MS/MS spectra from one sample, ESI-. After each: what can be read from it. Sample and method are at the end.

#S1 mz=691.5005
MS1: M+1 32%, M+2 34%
96.862;9, 134.825;9, 154.202;11, 168.042;19 "C4H11NO4P-", 285.010;9, 356.383;9, 426.928;9, 434.457;9, 625.814;10, 626.336;11, 627.519;39, 631.479;100 "C34H68N2O6P- loss of C2H4O2", 645.528;51
Assignment: Lipid: SM 30:1;O2 (C35H71N2O6P, [M+HCOO]-). It comes off at 4.2 min. Collision energy 35.

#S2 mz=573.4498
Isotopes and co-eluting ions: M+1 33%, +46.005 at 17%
98.874;6, 146.952;6, 150.947;6, 171.101;11 "C9H15O3-", 193.044;6, 279.232;100 "C18H31O2-", 281.247;8 "C18H33O2-", 285.111;6, 293.211;27 "C18H29O3-", 311.221;35 "C18H31O4-", 326.710;6, 414.794;6, 527.341;7, 573.451;41 "C36H61O5- precursor"
Assignment: Ion formula C36H61O5-; adduct and structure open. Likely class: Fatty Acyls. Confidence 1.00. It comes off at 4.2 min. Collision energy 35.

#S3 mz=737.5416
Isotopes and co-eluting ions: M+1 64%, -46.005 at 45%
100.044;4, 100.933;4, 101.136;4, 108.122;4, 122.128;3, 124.906;4, 127.971;4, 128.020;4 "CH6NO6-", 130.087;14 "C6H12NO2-", 168.113;6 "C8H14N3O-", 186.123;5 "C8H16N3O2-", 272.717;5, 280.348;6, 425.276;8 "C21H37N4O5-", 434.373;48 "C26H48N3O2-", 452.384;45, 458.491;6, 479.151;6, 482.393;23 "C27H52N3O4-", 691.535;100 "C39H71N4O6- loss of CH2O2"
Assignment: Ion formula C40H73N4O8-; adduct and structure open. Confidence 0.95. It comes off at 4.2 min. Collision energy 35.

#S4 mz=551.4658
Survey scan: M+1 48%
81.934;3, 88.050;3, 98.949;4, 111.907;4, 253.216;100 "C16H29O2-", 255.232;20 "C16H31O2-", 269.211;23 "C16H29O3-", 276.175;4, 279.231;5 "C18H31O2-", 281.247;30 "C18H33O2-", 293.698;4, 295.227;8 "C18H31O3-", 297.242;73 "C18H33O3-", 315.252;15 "C18H35O4-", 446.910;4, 498.987;5, 551.466;89 "C34H63O5- precursor"
Assignment: Ion formula C34H63O5-; adduct and structure open. Likely class: Fatty Acyls. Confidence 1.00. It comes off at 4.3 min. Collision energy 35.

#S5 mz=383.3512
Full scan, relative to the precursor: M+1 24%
74.082;2, 84.009;2, 121.027;2, 178.079;2, 276.986;2, 335.332;3 "C23H43O- loss of CH4O2", 337.309;8 "C22H41O2- loss of C2H6O", 337.346;48 "C23H45O- loss of CH2O2", 379.899;2, 383.351;100 "C24H47O3- precursor"
Assignment: Best ion formula, uncertain: C24H47O3-. Confidence 0.66. It comes off at 4.3 min. Collision energy 35.

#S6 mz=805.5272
91.021;17, 112.985;29 "C2H2NaO4-", 149.008;24, 165.040;84, 166.040;7, 167.037;13, 167.044;3, 223.027;100, 224.027;21, 225.024;24, 239.058;44, 240.059;11, 241.055;10, 297.045;4, 627.518;9
Assignment: Ion formula C41H74N4NaO10-; adduct and structure open. This ion alone may not settle the call. Confidence 0.93. It comes off at 4.3 min. Collision energy 35.

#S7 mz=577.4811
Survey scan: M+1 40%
196.141;6, 239.887;5, 277.215;6 "C18H29O2-", 279.232;13 "C18H31O2-", 280.235;10, 281.247;100 "C18H33O2-", 282.250;92, 295.226;61 "C18H31O3-", 296.229;55, 296.259;4, 297.242;15 "C18H33O3-", 298.245;8, 313.237;16 "C18H33O4-", 314.240;7, 340.897;4, 366.299;4, 385.838;6, 464.564;5, 517.211;4, 540.930;4
Assignment: Ion formula C36H65O5-; adduct and structure open. Likely class: Fatty Acyls. Confidence 0.99. It comes off at 4.3 min. Collision energy 35.

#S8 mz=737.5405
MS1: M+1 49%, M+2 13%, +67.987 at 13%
130.086;5 "C6H12NO2-", 168.113;5 "C8H14N3O-", 186.123;5 "C8H16N3O2-", 282.278;3, 351.300;3, 425.275;5 "C21H37N4O5-", 434.373;29 "C26H48N3O2-", 452.383;31 "C26H50N3O3-", 482.394;19, 691.535;100 "C39H71N4O6- loss of CH2O2"
Assignment: Ion formula C40H73N4O8-; adduct and structure open. Confidence 0.95. It comes off at 4.3 min. Collision energy 35.

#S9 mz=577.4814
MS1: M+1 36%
195.138;4 "C12H19O2-", 277.216;8 "C18H29O2-", 279.231;14 "C18H31O2-", 281.247;100 "C18H33O2-", 295.226;56 "C18H31O3-", 297.242;13 "C18H33O3-", 313.236;12 "C18H33O4-", 577.481;68 "C36H65O5- precursor"
Assignment: Ion formula C36H65O5-; adduct and structure open. Likely class: Fatty Acyls. Confidence 1.00. It comes off at 4.4 min. Collision energy 35.

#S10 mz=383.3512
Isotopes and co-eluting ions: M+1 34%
80.949;2, 84.008;4, 291.820;3, 293.954;2, 335.330;4 "C23H43O- loss of CH4O2", 337.346;47 "C23H45O- loss of CH2O2", 383.351;100 "C24H47O3- precursor"
Assignment: Ion formula C24H47O3-; adduct and structure open. Likely class: Fatty Acyls. Confidence 0.99. It comes off at 4.4 min. Collision energy 35.

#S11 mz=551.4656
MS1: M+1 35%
253.216;41 "C16H29O2-", 255.232;17 "C16H31O2-", 269.211;76 "C16H29O3-", 281.247;85 "C18H33O2-", 287.221;15 "C16H31O4-", 295.226;11 "C18H31O3-", 297.242;31 "C18H33O3-", 444.026;8, 519.469;6, 523.161;6, 547.790;6, 551.466;100 "C34H63O5- precursor"
Assignment: Ion formula C34H63O5-; adduct and structure open. Likely class: Fatty Acyls. Confidence 1.00. It comes off at 4.4 min. Collision energy 35.

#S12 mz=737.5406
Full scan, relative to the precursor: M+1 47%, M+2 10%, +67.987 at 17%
130.086;8 "C6H12NO2-", 168.113;9 "C8H14N3O-", 186.123;7 "C8H16N3O2-", 282.279;5 "C18H36NO-", 312.263;6 "C17H34N3O2-", 351.299;4, 425.274;6 "C21H37N4O5-", 434.373;39 "C26H48N3O2-", 452.383;37 "C26H50N3O3-", 482.394;21 "C27H52N3O4-", 691.535;100 "C39H71N4O6- loss of CH2O2"
Assignment: Ion formula C40H73N4O8-; adduct and structure open. Confidence 0.95. It comes off at 4.4 min. Collision energy 35.

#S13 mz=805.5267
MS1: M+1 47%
108.041;13, 112.985;59 "C2H2NaO4-", 126.024;17, 137.967;17 "CNO7-", 165.040;53, 281.247;23, 329.329;23 "C18H41N4O-", 627.519;100, 759.614;72
Assignment: Ion formula C41H74N4NaO10-; adduct and structure open. This ion alone may not settle the call. Confidence 0.92. It comes off at 4.4 min. Collision energy 35.

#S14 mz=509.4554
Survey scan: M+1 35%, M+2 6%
71.993;2, 174.955;3, 190.128;1, 224.165;2, 236.247;2, 304.912;3, 359.097;2, 447.455;33 "C31H59O- loss of CH2O3", 491.445;18 "C32H59O3- loss of H2O", 509.455;100 "C32H61O4- precursor"
Assignment: C32H61O4-; most likely C32H62O4 as [M-H]-. No structure assigned. Likely class: Fatty Acyls. Confidence 0.96. It comes off at 4.4 min. Collision energy 35.
Structure candidates for C32H62O4 [M-H]-, most likely first: dotriacontanedioic acid, O=C(O)CCCCCCCCCCCCCCCCCCCCCCCCCCCCCCC(=O)O, p=0.30; 15,16-dimethyltriacontanedioic acid, CC(CCCCCCCCCCCCCC(=O)O)C(C)CCCCCCCCCCCCCC(=O)O, p=0.04; other, p=0.66

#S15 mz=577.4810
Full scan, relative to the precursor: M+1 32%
195.138;6 "C12H19O2-", 277.216;8 "C18H29O2-", 279.232;84 "C18H31O2-", 281.247;89 "C18H33O2-", 295.226;58 "C18H31O3-", 297.242;66 "C18H33O3-", 313.237;9 "C18H33O4-", 315.253;11 "C18H35O4-", 577.481;100 "C36H65O5- precursor"
Assignment: Ion formula C36H65O5-; adduct and structure open. Likely class: Fatty Acyls. Confidence 1.00. It comes off at 4.4 min. Collision energy 35.

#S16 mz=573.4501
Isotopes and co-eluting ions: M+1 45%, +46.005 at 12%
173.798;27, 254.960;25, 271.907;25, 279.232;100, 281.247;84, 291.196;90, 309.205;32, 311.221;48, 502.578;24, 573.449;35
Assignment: C34H62NaO5-; most likely C34H64O5 as [M+Na-2H]-. No structure assigned. Likely class: Fatty Acyls. This ion alone may not settle the call. Confidence 0.92. It comes off at 4.4 min. Collision energy 35.

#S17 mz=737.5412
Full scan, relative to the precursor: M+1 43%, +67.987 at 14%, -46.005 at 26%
130.086;7 "C6H12NO2-", 168.114;5 "C8H14N3O-", 174.886;6, 186.124;6 "C8H16N3O2-", 243.168;5, 282.280;5 "C18H36NO-", 336.845;6, 352.099;5, 354.148;7 "C24H20NO2-", 389.038;5, 419.504;6, 425.275;5 "C21H37N4O5-", 434.373;39 "C26H48N3O2-", 452.384;35, 482.395;14, 691.535;100 "C39H71N4O6- loss of CH2O2"
Assignment: Ion formula C40H73N4O8-; adduct and structure open. Confidence 0.95. It comes off at 4.4 min. Collision energy 35.

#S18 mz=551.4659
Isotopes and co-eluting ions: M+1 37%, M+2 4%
93.009;10, 100.876;9, 253.216;22 "C16H29O2-", 255.232;47 "C16H31O2-", 269.211;100 "C16H29O3-", 272.311;9, 281.247;93 "C18H33O2-", 282.761;9, 295.227;32 "C18H31O3-", 297.242;12 "C18H33O3-", 341.319;11, 459.329;13, 551.466;100 "C34H63O5- precursor"
Assignment: Ion formula C34H63O5-; adduct and structure open. Likely class: Fatty Acyls. Confidence 1.00. It comes off at 4.5 min. Collision energy 35.

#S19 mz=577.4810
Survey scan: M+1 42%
171.102;5 "C9H15O3-", 277.216;12 "C18H29O2-", 279.232;69 "C18H31O2-", 281.247;99 "C18H33O2-", 295.226;56 "C18H31O3-", 297.242;49 "C18H33O3-", 313.237;10 "C18H33O4-", 315.252;8 "C18H35O4-", 577.482;100 "C36H65O5- precursor"
Assignment: Ion formula C36H65O5-; adduct and structure open. Likely class: Fatty Acyls. Confidence 1.00. It comes off at 4.5 min. Collision energy 35.

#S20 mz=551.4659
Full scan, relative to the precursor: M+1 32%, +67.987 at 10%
134.180;12, 253.217;15 "C16H29O2-", 255.232;74 "C16H31O2-", 269.211;67 "C16H29O3-", 281.247;97 "C18H33O2-", 287.221;13 "C16H31O4-", 295.227;43 "C18H31O3-", 313.237;15 "C18H33O4-", 314.385;13, 318.373;14, 466.204;13, 505.424;12 "C32H57O4- loss of C2H6O", 551.467;100 "C34H63O5- precursor"
Assignment: Ion formula C34H63O5-; adduct and structure open. Likely class: Fatty Acyls. Confidence 1.00. It comes off at 4.5 min. Collision energy 35.

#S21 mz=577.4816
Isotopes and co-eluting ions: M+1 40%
171.102;4, 277.216;10 "C18H29O2-", 279.232;20 "C18H31O2-", 281.247;100 "C18H33O2-", 295.226;64 "C18H31O3-", 297.242;17 "C18H33O3-", 313.237;11 "C18H33O4-", 577.482;76 "C36H65O5- precursor"
Assignment: Ion formula C36H65O5-; adduct and structure open. Likely class: Fatty Acyls. Confidence 1.00. It comes off at 4.5 min. Collision energy 35.

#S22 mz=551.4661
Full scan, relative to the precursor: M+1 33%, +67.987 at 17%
218.915;12, 236.926;15, 240.258;14, 255.231;100 "C16H31O2-", 262.719;12, 269.211;21 "C16H29O3-", 281.247;30 "C18H33O2-", 295.227;52 "C18H31O3-", 416.223;13, 551.466;79 "C34H63O5- precursor"
Assignment: Ion formula C34H63O5-; adduct and structure open. Likely class: Fatty Acyls. Confidence 1.00. It comes off at 4.6 min. Collision energy 35.

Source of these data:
Acquired on: Obitrap ID-X Tribrid
Run type: pooled QC
Method: HILIC, negative ESI, metabolomics
This injection: material: Bone
Project: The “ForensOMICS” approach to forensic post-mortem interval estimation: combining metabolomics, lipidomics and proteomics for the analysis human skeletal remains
